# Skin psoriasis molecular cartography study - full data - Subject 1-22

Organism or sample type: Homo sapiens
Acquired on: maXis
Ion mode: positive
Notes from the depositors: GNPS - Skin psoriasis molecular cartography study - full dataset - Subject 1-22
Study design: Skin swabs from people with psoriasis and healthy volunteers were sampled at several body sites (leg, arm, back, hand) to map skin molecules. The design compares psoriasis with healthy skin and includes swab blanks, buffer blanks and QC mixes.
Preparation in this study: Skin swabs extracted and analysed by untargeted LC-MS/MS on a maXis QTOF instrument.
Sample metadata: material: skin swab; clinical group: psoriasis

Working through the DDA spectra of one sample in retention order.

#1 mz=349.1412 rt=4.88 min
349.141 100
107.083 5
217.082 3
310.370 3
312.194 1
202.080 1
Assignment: Ion formula C20H22NaO4+; adduct and structure open. Estimated probability 0.93.
Peak assignments: 349.141 precursor | 217.082 C11H14NaO3+

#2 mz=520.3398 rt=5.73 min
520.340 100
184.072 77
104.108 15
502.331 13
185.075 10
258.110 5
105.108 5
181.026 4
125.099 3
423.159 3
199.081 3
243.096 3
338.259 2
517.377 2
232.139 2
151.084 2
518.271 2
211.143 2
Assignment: lysophosphatidylcholine; LPC 18:2; C26H50NO7P; [M+H]+. The chain is known only by its carbons and double bonds.
Peak assignments: 520.340 precursor | 502.331 C26H49NO6P+ (H2O lost) | 258.110 C8H21NO6P+ | 184.072 C5H15NO4P+ | 181.026 C5H10O5P+ | 104.108 C5H14NO+

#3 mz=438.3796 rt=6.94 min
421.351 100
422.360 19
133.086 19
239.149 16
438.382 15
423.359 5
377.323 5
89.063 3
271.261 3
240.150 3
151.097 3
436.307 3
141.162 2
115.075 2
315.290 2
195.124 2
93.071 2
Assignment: Ion C23H52NO6+, likely [M+NH4]+ of C23H48O6; structure open. Class: Organooxygen compounds. Estimated probability 0.95.
Peak assignments: 438.382 precursor | 421.351 C23H49O6+ (NH3 lost) | 239.149 C10H23O6+
Ranked candidates for C23H48O6 [M+NH4]+: 2-[2-[2-[2-(2-tridecoxyethoxy)ethoxy]ethoxy]ethoxy]ethanol, CCCCCCCCCCCCCOCCOCCOCCOCCOCCO (0.37) | CCCCCCCCCCC(C)COCCOCCOCCOCCOCCO (in silico) (0.03) | not listed (0.60)

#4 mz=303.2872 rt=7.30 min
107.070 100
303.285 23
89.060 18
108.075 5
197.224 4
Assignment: Ion C18H39O3+, likely [M+H]+ of C18H38O3; structure open. Estimated probability 0.99.
Peak assignments: 107.070 C4H11O3+
Ranked candidates for C18H38O3 [M+H]+: 2-(2-tetradecoxyethoxy)ethanol, CCCCCCCCCCCCCCOCCOCCO (0.45) | not listed (0.55)

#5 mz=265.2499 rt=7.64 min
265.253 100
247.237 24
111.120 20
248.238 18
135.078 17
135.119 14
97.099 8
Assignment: Unassigned.

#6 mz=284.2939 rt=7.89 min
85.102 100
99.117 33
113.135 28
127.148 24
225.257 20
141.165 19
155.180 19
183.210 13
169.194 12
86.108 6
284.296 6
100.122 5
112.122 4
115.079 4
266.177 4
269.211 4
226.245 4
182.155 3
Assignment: Ion formula C18H38NO+; adduct and structure open. Estimated probability 0.99.
Peak assignments: 284.296 precursor | 225.257 C16H33+ (C2H5NO lost) | 183.210 C13H27+ | 169.194 C12H25+ | 155.180 C11H23+ | 127.148 C9H19+ | 99.117 C7H15+ | 85.102 C6H13+
